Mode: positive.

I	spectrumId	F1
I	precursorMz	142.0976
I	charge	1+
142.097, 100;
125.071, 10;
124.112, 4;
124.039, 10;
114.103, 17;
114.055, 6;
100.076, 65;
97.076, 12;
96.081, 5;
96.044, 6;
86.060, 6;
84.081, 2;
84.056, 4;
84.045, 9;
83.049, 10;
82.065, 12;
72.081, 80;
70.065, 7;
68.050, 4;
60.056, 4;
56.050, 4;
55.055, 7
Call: Composition C6H12N3O+; not identified further. Estimated probability 0.99. Retention time: 28 s.
Peaks:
  55.055 C4H7+ (C2H5N3O lost)
  56.050 C3H6N+ (C3H6N2O lost)
  68.050 C4H6N+ (C2H6N2O lost)
  70.065 C4H8N+ (C2H4N2O lost)
  72.081 C4H10N+ (C2H2N2O lost)
  82.065 C5H8N+ (CH4N2O lost)
  83.049 C5H7O+ (CH5N3 lost)
  84.045 C4H6NO+ (C2H6N2 lost)
  84.056 C3H6N3+ (C3H6O lost)
  86.060 C4H8NO+ (C2H4N2 lost)
  96.044 C5H6NO+ (CH6N2 lost)
  97.076 C5H9N2+ (CH3NO lost)
  100.076 C5H10NO+ (CH2N2 lost)
  114.103 C5H12N3+ (CO lost)
  125.071 C6H9N2O+ (NH3 lost)
  142.097 precursor

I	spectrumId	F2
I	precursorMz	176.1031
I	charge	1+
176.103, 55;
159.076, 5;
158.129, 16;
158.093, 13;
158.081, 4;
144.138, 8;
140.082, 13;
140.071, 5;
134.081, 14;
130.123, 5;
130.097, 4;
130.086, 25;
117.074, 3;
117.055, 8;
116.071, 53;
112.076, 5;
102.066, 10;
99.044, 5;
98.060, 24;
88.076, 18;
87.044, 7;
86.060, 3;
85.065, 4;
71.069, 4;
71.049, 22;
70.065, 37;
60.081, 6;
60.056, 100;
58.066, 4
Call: Ion C6H14N3O3+, likely [M+H]+ of C6H13N3O3; structure open. Estimated probability 0.95. Retention time: 23 s.
Peaks:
  60.081 C3H10N+ (C3H4N2O3 lost)
  70.065 C4H8N+ (C2H6N2O3 lost)
  71.049 C4H7O+ (C2H7N3O2 lost)
  87.044 C4H7O2+ (C2H7N3O lost)
  88.076 C4H10NO+ (C2H4N2O2 lost)
  98.060 C5H8NO+ (CH6N2O2 lost)
  99.044 C5H7O2+ (CH7N3O lost)
  102.066 C3H8N3O+ (C3H6O2 lost)
  116.071 C5H10NO2+ (CH4N2O lost)
  117.055 C5H9O3+ (CH5N3 lost)
  130.097 C5H12N3O+ (CH2O2 lost)
  134.081 C5H12NO3+ (CH2N2 lost)
  140.082 C6H10N3O+ (2 H2O lost)
  158.093 C6H12N3O2+ (H2O lost)
  159.076 C6H11N2O3+ (NH3 lost)
  176.103 precursor

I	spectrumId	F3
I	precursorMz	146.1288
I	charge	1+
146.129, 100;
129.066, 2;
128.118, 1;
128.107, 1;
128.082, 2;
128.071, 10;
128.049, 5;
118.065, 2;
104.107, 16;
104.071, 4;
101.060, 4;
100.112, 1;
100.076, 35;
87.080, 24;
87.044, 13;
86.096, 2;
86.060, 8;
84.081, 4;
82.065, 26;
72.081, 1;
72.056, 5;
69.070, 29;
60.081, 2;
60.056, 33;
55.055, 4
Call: Ion C6H16N3O+, likely [M+H]+ of C6H15N3O; structure open. Estimated probability 0.99. Retention time: 25 s.
Peaks:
  55.055 C4H7+ (C2H9N3O lost)
  60.081 C3H10N+ (C3H6N2O lost)
  69.070 C5H9+ (CH7N3O lost)
  82.065 C5H8N+ (CH8N2O lost)
  84.081 C5H10N+ (CH6N2O lost)
  86.060 C4H8NO+ (C2H8N2 lost)
  86.096 C5H12N+ (CH4N2O lost)
  87.080 C5H11O+ (CH5N3 lost)
  100.076 C5H10NO+ (CH6N2 lost)
  104.107 C5H14NO+ (CH2N2 lost)
  128.118 C6H14N3+ (H2O lost)
  146.129 precursor

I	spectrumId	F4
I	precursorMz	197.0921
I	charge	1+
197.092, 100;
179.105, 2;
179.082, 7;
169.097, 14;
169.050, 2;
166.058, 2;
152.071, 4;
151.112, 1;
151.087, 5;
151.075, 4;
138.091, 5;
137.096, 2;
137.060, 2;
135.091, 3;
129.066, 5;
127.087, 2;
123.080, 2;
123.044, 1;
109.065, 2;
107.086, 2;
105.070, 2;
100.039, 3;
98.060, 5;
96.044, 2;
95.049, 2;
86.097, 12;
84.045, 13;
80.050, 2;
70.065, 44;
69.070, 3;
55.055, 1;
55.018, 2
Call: Composition C9H13N2O3+; not identified further. Estimated probability 0.99. Retention time: 34 s.
Peaks:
  55.018 C3H3O+ (C6H10N2O2 lost)
  69.070 C5H9+ (C4H4N2O3 lost)
  70.065 C4H8N+ (C5H5NO3 lost)
  84.045 C4H6NO+ (C5H7NO2 lost)
  95.049 C6H7O+ (C3H6N2O2 lost)
  98.060 C5H8NO+ (C4H5NO2 lost)
  100.039 C4H6NO2+ (C5H7NO lost)
  105.070 C8H9+ (CH4N2O3 lost)
  107.086 C8H11+ (CH2N2O3 lost)
  109.065 C7H9O+ (C2H4N2O2 lost)
  123.080 C8H11O+ (CH2N2O2 lost)
  127.087 C6H11N2O+ (C3H2O2 lost)
  129.066 C5H9N2O2+ (C4H4O lost)
  135.091 C8H11N2+ (CH2O3 lost)
  137.060 C8H9O2+ (CH4N2O lost)
  138.091 C8H12NO+ (CHNO2 lost)
  151.087 C8H11N2O+ (CH2O2 lost)
  152.071 C8H10NO2+ (CH3NO lost)
  169.097 C8H13N2O2+ (CO lost)
  179.082 C9H11N2O2+ (H2O lost)
  197.092 precursor
Structure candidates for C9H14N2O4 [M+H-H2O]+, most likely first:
  4-oxo-4-[(2-oxopiperidin-3-yl)amino]butanoic acid, O=C(O)CCC(=O)NC1CCCNC1=O, p=0.24
  something else, p=0.76

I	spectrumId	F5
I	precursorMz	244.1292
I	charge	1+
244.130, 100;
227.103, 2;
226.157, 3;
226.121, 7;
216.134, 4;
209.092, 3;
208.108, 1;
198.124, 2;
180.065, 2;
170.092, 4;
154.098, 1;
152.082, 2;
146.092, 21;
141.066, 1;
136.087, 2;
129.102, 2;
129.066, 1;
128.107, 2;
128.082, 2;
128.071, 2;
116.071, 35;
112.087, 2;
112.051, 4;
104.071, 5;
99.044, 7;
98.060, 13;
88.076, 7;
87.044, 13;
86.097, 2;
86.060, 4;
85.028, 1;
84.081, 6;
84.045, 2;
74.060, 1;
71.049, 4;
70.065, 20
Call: Composition C10H18N3O4+; not identified further. Estimated probability 0.96. Retention time: 27 s.
Peaks:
  70.065 C4H8N+ (C6H10N2O4 lost)
  71.049 C4H7O+ (C6H11N3O3 lost)
  84.045 C4H6NO+ (C6H12N2O3 lost)
  84.081 C5H10N+ (C5H8N2O4 lost)
  85.028 C4H5O2+ (C6H13N3O2 lost)
  86.060 C4H8NO+ (C6H10N2O3 lost)
  86.097 C5H12N+ (C5H6N2O4 lost)
  87.044 C4H7O2+ (C6H11N3O2 lost)
  88.076 C4H10NO+ (C6H8N2O3 lost)
  98.060 C5H8NO+ (C5H10N2O3 lost)
  99.044 C5H7O2+ (C5H11N3O2 lost)
  104.071 C4H10NO2+ (C6H8N2O2 lost)
  112.051 C4H6N3O+ (C6H12O3 lost)
  112.087 C5H10N3+ (C5H8O4 lost)
  116.071 C5H10NO2+ (C5H8N2O2 lost)
  128.071 C6H10NO2+ (C4H8N2O2 lost)
  128.082 C5H10N3O+ (C5H8O3 lost)
  128.107 C7H14NO+ (C3H4N2O3 lost)
  129.102 C6H13N2O+ (C4H5NO3 lost)
  136.087 C7H10N3+ (C3H8O4 lost)
  141.066 C6H9N2O2+ (C4H9NO2 lost)
  146.092 C5H12N3O2+ (C5H6O2 lost)
  152.082 C7H10N3O+ (C3H8O3 lost)
  170.092 C7H12N3O2+ (C3H6O2 lost)
  180.065 C9H10NO3+ (CH8N2O lost)
  198.124 C9H16N3O2+ (CH2O2 lost)
  209.092 C10H13N2O3+ (H2O + NH3 lost)
  216.134 C9H18N3O3+ (CO lost)
  227.103 C10H15N2O4+ (NH3 lost)
  244.130 precursor

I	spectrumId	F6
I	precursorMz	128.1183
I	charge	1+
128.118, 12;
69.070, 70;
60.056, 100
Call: Ion C6H14N3+, likely [M+H]+ of C6H13N3; structure open. Estimated probability 0.90. Retention time: 48 s.
Peaks:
  69.070 C5H9+ (CH5N3 lost)
  128.118 precursor
Structure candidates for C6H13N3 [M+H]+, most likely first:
  Galegine, CC(C)=CCNC(=N)N, p=0.14
  something else, p=0.86

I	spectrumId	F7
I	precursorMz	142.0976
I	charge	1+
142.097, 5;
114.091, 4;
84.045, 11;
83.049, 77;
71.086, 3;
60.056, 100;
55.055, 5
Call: Composition C6H12N3O+; not identified further. Estimated probability 0.99. Retention time: 58 s.
Peaks:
  55.055 C4H7+ (C2H5N3O lost)
  83.049 C5H7O+ (CH5N3 lost)
  84.045 C4H6NO+ (C2H6N2 lost)
  142.097 precursor

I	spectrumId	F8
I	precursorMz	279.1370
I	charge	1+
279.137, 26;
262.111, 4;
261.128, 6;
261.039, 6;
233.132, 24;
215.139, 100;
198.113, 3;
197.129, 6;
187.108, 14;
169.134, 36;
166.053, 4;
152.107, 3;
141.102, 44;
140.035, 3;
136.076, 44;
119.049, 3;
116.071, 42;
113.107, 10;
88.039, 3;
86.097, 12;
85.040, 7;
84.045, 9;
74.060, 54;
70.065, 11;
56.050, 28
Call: Ion C11H23N2O4S+, likely [M+H]+ of C11H22N2O4S; structure open. Likely class: Carboxylic acids and derivatives. Estimated probability 0.97. Retention time: 36 s.
Peaks:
  56.050 C3H6N+
  70.065 C4H8N+
  74.060 C3H8NO+
  84.045 C4H6NO+ (C7H17NO3S lost)
  85.040 C3H5N2O+ (C8H18O3S lost)
  86.097 C5H12N+ (C6H11NO4S lost)
  113.107 C6H13N2+ (C5H10O4S lost)
  116.071 C5H10NO2+ (C6H13NO2S lost)
  136.076 C8H10NO+ (C3H13NO3S lost)
  141.102 C7H13N2O+ (C4H10O3S lost)
  169.134 C9H17N2O+ (C2H6O3S lost)
  187.108 C8H15N2O3+ (C3H8OS lost)
  197.129 C10H17N2O2+ (CH6O2S lost)
  215.139 C10H19N2O3+ (CH4OS lost)
  233.132 C10H21N2O2S+ (CH2O2 lost)
  261.128 C11H21N2O3S+ (H2O lost)
  279.137 precursor
Structure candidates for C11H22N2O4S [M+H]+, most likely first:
  CC(C)CC(NC(=O)C(N)CCS(C)=O)C(=O)O (in silico), p=0.09
  CCC(C)C(NC(=O)C(N)CCS(C)=O)C(=O)O (in silico), p=0.07
  something else, p=0.84

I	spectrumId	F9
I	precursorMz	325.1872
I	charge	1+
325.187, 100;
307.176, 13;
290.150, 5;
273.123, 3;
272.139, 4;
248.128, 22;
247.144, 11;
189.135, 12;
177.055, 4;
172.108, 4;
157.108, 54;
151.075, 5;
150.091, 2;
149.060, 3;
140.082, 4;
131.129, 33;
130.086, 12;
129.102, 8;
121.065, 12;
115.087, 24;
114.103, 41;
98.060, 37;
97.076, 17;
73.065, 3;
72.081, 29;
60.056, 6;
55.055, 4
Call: Composition C15H25N4O4+; not identified further. Likely class: Phenol ethers. Estimated probability 0.99. Retention time: 40 s.
Peaks:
  55.055 C4H7+
  72.081 C4H10N+
  73.065 C4H9O+
  97.076 C5H9N2+
  98.060 C5H8NO+
  114.103 C5H12N3+
  115.087 C5H11N2O+
  121.065 C8H9O+
  129.102 C6H13N2O+ (C9H12N2O3 lost)
  130.086 C6H12NO2+ (C9H13N3O2 lost)
  131.129 C5H15N4+ (C10H10O4 lost)
  140.082 C6H10N3O+ (C9H15NO3 lost)
  149.060 C9H9O2+ (C6H16N4O2 lost)
  151.075 C9H11O2+ (C6H14N4O2 lost)
  157.108 C6H13N4O+ (C9H12O3 lost)
  172.108 C7H14N3O2+ (C8H11NO2 lost)
  177.055 C10H9O3+ (C5H16N4O lost)
  189.135 C7H17N4O2+ (C8H8O2 lost)
  247.144 C14H19N2O2+ (CH6N2O2 lost)
  248.128 C14H18NO3+ (CH7N3O lost)
  272.139 C15H18N3O2+ (2 H2O + NH3 lost)
  290.150 C15H20N3O3+ (H2O + NH3 lost)
  307.176 C15H23N4O3+ (H2O lost)
  325.187 precursor

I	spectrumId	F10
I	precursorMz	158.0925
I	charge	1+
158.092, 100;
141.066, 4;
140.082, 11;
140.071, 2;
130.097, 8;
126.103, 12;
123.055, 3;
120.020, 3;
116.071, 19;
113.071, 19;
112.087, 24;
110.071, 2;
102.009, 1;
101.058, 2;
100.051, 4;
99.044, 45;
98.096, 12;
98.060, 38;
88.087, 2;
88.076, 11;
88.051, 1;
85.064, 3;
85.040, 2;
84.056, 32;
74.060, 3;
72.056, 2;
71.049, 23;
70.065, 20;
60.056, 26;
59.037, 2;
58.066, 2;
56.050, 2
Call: Composition C6H12N3O2+; not identified further. Estimated probability 0.99. Retention time: 22 s.
Peaks:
  58.066 C3H8N+ (C3H4N2O2 lost)
  70.065 C4H8N+ (C2H4N2O2 lost)
  71.049 C4H7O+ (C2H5N3O lost)
  74.060 C3H8NO+ (C3H4N2O lost)
  84.056 C3H6N3+ (C3H6O2 lost)
  85.040 C3H5N2O+ (C3H7NO lost)
  88.076 C4H10NO+ (C2H2N2O lost)
  88.087 C3H10N3+ (C3H2O2 lost)
  98.060 C5H8NO+ (CH4N2O lost)
  99.044 C5H7O2+ (CH5N3 lost)
  100.051 C3H6N3O+ (C3H6O lost)
  110.071 C5H8N3+ (CH4O2 lost)
  112.087 C5H10N3+ (CH2O2 lost)
  113.071 C5H9N2O+ (CH3NO lost)
  116.071 C5H10NO2+ (CH2N2 lost)
  123.055 C6H7N2O+ (H2O + NH3 lost)
  130.097 C5H12N3O+ (CO lost)
  140.082 C6H10N3O+ (H2O lost)
  141.066 C6H9N2O2+ (NH3 lost)
  158.092 precursor

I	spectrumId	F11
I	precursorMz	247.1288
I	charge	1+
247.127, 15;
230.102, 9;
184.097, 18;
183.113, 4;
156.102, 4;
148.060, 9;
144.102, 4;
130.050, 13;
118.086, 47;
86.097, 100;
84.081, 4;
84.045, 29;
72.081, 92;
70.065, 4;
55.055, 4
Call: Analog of gamma-Glutamylleucine (CC(C)CC(NC(=O)CCC(N)C(=O)O)C(=O)O); mass difference -14.0157, -CH2. That gives C10H18N2O5 ([M+H]+). The link is tentative. Retention time: 26 s.
Peaks:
  72.081 C4H10N+ (C6H9NO5 lost)
  84.045 C4H6NO+ (C6H13NO4 lost)
  86.097 C5H12N+ (C5H7NO5 lost)
  118.086 C5H12NO2+ (C5H7NO3 lost)
  130.050 C5H8NO3+ (C5H11NO2 lost)
  156.102 C8H14NO2+ (C2H5NO3 lost)
  184.097 C9H14NO3+ (CH5NO2 lost)
  230.102 C10H16NO5+ (NH3 lost)
  247.127 precursor

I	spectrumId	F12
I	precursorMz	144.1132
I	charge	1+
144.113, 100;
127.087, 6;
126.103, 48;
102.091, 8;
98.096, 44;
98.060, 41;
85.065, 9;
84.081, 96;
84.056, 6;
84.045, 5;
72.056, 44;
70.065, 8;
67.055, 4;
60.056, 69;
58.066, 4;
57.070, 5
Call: Composition C6H14N3O+; not identified further. Estimated probability 0.99. Retention time: 24 s.
Peaks:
  57.070 C4H9+ (C2H5N3O lost)
  58.066 C3H8N+ (C3H6N2O lost)
  70.065 C4H8N+ (C2H6N2O lost)
  84.045 C4H6NO+ (C2H8N2 lost)
  84.056 C3H6N3+ (C3H8O lost)
  84.081 C5H10N+ (CH4N2O lost)
  85.065 C5H9O+ (CH5N3 lost)
  98.060 C5H8NO+ (CH6N2 lost)
  102.091 C5H12NO+ (CH2N2 lost)
  126.103 C6H12N3+ (H2O lost)
  127.087 C6H11N2O+ (NH3 lost)
  144.113 precursor

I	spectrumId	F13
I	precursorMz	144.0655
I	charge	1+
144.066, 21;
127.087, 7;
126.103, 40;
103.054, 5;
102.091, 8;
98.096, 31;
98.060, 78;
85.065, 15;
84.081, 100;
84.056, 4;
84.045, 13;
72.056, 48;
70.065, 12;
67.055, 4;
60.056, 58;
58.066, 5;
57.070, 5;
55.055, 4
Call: Composition C6H10NO3+; not identified further. Estimated probability 0.99. Retention time: 30 s.
Peaks:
  55.055 C4H7+ (C2H3NO3 lost)
  57.070 C4H9+ (C2HNO3 lost)
  58.066 C3H8N+ (C3H2O3 lost)
  70.065 C4H8N+ (C2H2O3 lost)
  84.045 C4H6NO+ (C2H4O2 lost)
  85.065 C5H9O+ (CHNO2 lost)
  98.060 C5H8NO+ (CH2O2 lost)
  144.066 precursor

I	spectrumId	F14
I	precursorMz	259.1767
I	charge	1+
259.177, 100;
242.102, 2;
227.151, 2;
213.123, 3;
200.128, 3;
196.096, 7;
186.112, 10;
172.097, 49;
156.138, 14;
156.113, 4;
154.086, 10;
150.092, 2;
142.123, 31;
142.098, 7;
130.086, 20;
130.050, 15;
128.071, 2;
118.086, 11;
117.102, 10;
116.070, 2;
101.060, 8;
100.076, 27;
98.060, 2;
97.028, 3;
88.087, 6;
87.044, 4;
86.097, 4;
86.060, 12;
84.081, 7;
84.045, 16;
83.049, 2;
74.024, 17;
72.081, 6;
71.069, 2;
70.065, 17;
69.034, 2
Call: Tentative composition C11H23N4O3+. Estimated probability 0.55. Retention time: 32 s.
Peaks:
  69.034 C4H5O+ (C7H18N4O2 lost)
  70.065 C4H8N+ (C7H15N3O3 lost)
  72.081 C4H10N+ (C7H13N3O3 lost)
  74.024 C2H4NO2+ (C9H19N3O lost)
  83.049 C5H7O+ (C6H16N4O2 lost)
  84.045 C4H6NO+ (C7H17N3O2 lost)
  84.081 C5H10N+ (C6H13N3O3 lost)
  86.060 C4H8NO+ (C7H15N3O2 lost)
  86.097 C5H12N+ (C6H11N3O3 lost)
  87.044 C4H7O2+ (C7H16N4O lost)
  88.087 C3H10N3+ (C8H13NO3 lost)
  97.028 C5H5O2+ (C6H18N4O lost)
  98.060 C5H8NO+ (C6H15N3O2 lost)
  100.076 C5H10NO+ (C6H13N3O2 lost)
  101.060 C5H9O2+ (C6H14N4O lost)
  116.070 C5H10NO2+ (C6H13N3O lost)
  117.102 C5H13N2O+ (C6H10N2O2 lost)
  118.086 C5H12NO2+ (C6H11N3O lost)
  128.071 C6H10NO2+ (C5H13N3O lost)
  130.050 C5H8NO3+ (C6H15N3 lost)
  130.086 C6H12NO2+ (C5H11N3O lost)
  142.098 C6H12N3O+ (C5H11NO2 lost)
  142.123 C8H16NO+ (C3H7N3O2 lost)
  150.092 C9H12NO+ (C2H11N3O2 lost)
  154.086 C8H12NO2+ (C3H11N3O lost)
  156.113 C7H14N3O+ (C4H9NO2 lost)
  156.138 C9H18NO+ (C2H5N3O2 lost)
  172.097 C8H14NO3+ (C3H9N3 lost)
  186.112 C9H16NO3+ (C2H7N3 lost)
  200.128 C10H18NO3+ (CH5N3 lost)
  213.123 C10H17N2O3+ (CH6N2 lost)
  227.151 C10H19N4O2+ (CH4O lost)
  259.177 precursor

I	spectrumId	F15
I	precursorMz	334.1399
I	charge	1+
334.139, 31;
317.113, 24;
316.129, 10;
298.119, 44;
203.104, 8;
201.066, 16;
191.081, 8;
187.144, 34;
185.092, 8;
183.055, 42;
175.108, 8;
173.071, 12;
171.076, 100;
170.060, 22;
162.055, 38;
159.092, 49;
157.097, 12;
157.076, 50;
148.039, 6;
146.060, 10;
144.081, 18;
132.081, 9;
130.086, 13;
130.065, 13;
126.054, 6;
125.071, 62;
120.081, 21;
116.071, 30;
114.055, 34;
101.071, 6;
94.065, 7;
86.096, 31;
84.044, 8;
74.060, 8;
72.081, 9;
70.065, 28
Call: Ion C16H20N3O5+, likely [M+H]+ of C16H19N3O5; structure open. Estimated probability 0.95. Retention time: 55 s.
Peaks:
  70.065 C4H8N+
  72.081 C4H10N+
  74.060 C3H8NO+
  84.044 C4H6NO+
  86.096 C5H12N+
  94.065 C6H8N+
  101.071 C4H9N2O+
  114.055 C5H8NO2+
  116.071 C5H10NO2+
  120.081 C8H10N+
  125.071 C6H9N2O+
  126.054 C6H8NO2+
  130.065 C9H8N+
  130.086 C6H12NO2+
  132.081 C9H10N+
  144.081 C10H10N+ (C6H10N2O5 lost)
  146.060 C9H8NO+ (C7H12N2O4 lost)
  148.039 C8H6NO2+ (C8H14N2O3 lost)
  157.076 C10H9N2+ (C6H11NO5 lost)
  157.097 C7H13N2O2+ (C9H7NO3 lost)
  159.092 C10H11N2+ (C6H9NO5 lost)
  162.055 C9H8NO2+ (C7H12N2O3 lost)
  170.060 C11H8NO+ (C5H12N2O4 lost)
  171.076 C7H11N2O3+ (C9H9NO2 lost)
  173.071 C10H9N2O+ (C6H11NO4 lost)
  175.108 C7H15N2O3+ (C9H5NO2 lost)
  183.055 C11H7N2O+ (C5H13NO4 lost)
  185.092 C8H13N2O3+ (C8H7NO2 lost)
  191.081 C10H11N2O2+ (C6H9NO3 lost)
  201.066 C11H9N2O2+ (C5H11NO3 lost)
  203.104 C8H15N2O4+ (C8H5NO lost)
  298.119 C16H16N3O3+ (2 H2O lost)
  316.129 C16H18N3O4+ (H2O lost)
  317.113 C16H17N2O5+ (NH3 lost)
  334.139 precursor
Structure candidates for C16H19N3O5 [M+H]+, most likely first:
  NC(CC1(O)C(=O)Nc2ccccc21)C(=O)N1CCCC1C(=O)O (in silico), p=0.18
  something else, p=0.82

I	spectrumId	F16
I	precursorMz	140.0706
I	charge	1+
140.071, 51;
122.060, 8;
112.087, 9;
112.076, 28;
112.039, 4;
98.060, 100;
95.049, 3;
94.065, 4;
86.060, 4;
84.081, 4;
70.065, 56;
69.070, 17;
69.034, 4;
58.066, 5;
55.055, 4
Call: Level 3: related to the [M+H]+ ion of N-acetylproline, CC(=O)N1CCCC1C(=O)O, with -H2O (-18.0106 Da). Ion formula C7H10NO2+. The scaffold is a hypothesis. Retention time: 33 s.
Peaks:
  58.066 C3H8N+ (C4H2O2 lost)
  70.065 C4H8N+ (C3H2O2 lost)
  84.081 C5H10N+ (C2O2 lost)
  94.065 C6H8N+ (CH2O2 lost)
  95.049 C6H7O+ (CH3NO lost)
  98.060 C5H8NO+ (C2H2O lost)
  112.076 C6H10NO+ (CO lost)
  122.060 C7H8NO+ (H2O lost)
  140.071 precursor

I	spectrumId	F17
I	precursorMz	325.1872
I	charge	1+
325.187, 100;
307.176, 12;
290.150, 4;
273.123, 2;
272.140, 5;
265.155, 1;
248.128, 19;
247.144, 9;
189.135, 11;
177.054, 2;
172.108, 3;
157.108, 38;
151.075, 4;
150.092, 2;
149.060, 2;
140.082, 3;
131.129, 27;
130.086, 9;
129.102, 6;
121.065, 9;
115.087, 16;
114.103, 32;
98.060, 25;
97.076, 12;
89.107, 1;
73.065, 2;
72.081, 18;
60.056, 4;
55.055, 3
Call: Composition C15H25N4O4+; not identified further. Estimated probability 0.99. Retention time: 63 s.
Peaks:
  55.055 C4H7+
  72.081 C4H10N+
  73.065 C4H9O+
  97.076 C5H9N2+
  98.060 C5H8NO+
  114.103 C5H12N3+
  115.087 C5H11N2O+
  121.065 C8H9O+
  129.102 C6H13N2O+ (C9H12N2O3 lost)
  130.086 C6H12NO2+ (C9H13N3O2 lost)
  131.129 C5H15N4+ (C10H10O4 lost)
  140.082 C6H10N3O+ (C9H15NO3 lost)
  149.060 C9H9O2+ (C6H16N4O2 lost)
  150.092 C9H12NO+ (C6H13N3O3 lost)
  151.075 C9H11O2+ (C6H14N4O2 lost)
  157.108 C6H13N4O+ (C9H12O3 lost)
  172.108 C7H14N3O2+ (C8H11NO2 lost)
  177.054 C10H9O3+ (C5H16N4O lost)
  189.135 C7H17N4O2+ (C8H8O2 lost)
  247.144 C14H19N2O2+ (CH6N2O2 lost)
  248.128 C14H18NO3+ (CH7N3O lost)
  272.140 C15H18N3O2+ (2 H2O + NH3 lost)
  290.150 C15H20N3O3+ (H2O + NH3 lost)
  307.176 C15H23N4O3+ (H2O lost)
  325.187 precursor

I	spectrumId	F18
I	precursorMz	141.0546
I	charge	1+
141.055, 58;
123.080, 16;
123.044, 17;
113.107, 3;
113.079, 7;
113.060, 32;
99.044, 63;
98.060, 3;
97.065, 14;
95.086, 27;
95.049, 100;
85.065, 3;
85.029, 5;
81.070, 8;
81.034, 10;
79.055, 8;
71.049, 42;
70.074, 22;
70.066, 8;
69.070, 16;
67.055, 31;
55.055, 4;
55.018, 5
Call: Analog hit: 2-(hydroxymethyl)benzoic acid | O=C(O)c1ccccc1CO | [M+H]+ | delta -12.0000 | -C. Ion C7H9O3+, neutral C7H8O3. The link is tentative. Retention time: 39 s.
Peaks:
  55.018 C3H3O+ (C4H6O2 lost)
  55.055 C4H7+ (C3H2O3 lost)
  67.055 C5H7+ (C2H2O3 lost)
  69.070 C5H9+ (C2O3 lost)
  71.049 C4H7O+ (C3H2O2 lost)
  79.055 C6H7+ (CH2O3 lost)
  81.034 C5H5O+ (C2H4O2 lost)
  85.029 C4H5O2+ (C3H4O lost)
  85.065 C5H9O+ (C2O2 lost)
  95.049 C6H7O+ (CH2O2 lost)
  97.065 C6H9O+ (CO2 lost)
  99.044 C5H7O2+ (C2H2O lost)
  113.060 C6H9O2+ (CO lost)
  123.044 C7H7O2+ (H2O lost)
  141.055 precursor

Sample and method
Source given for the study: environmental samples
Mass spectrometer: Q Exactive
Preparation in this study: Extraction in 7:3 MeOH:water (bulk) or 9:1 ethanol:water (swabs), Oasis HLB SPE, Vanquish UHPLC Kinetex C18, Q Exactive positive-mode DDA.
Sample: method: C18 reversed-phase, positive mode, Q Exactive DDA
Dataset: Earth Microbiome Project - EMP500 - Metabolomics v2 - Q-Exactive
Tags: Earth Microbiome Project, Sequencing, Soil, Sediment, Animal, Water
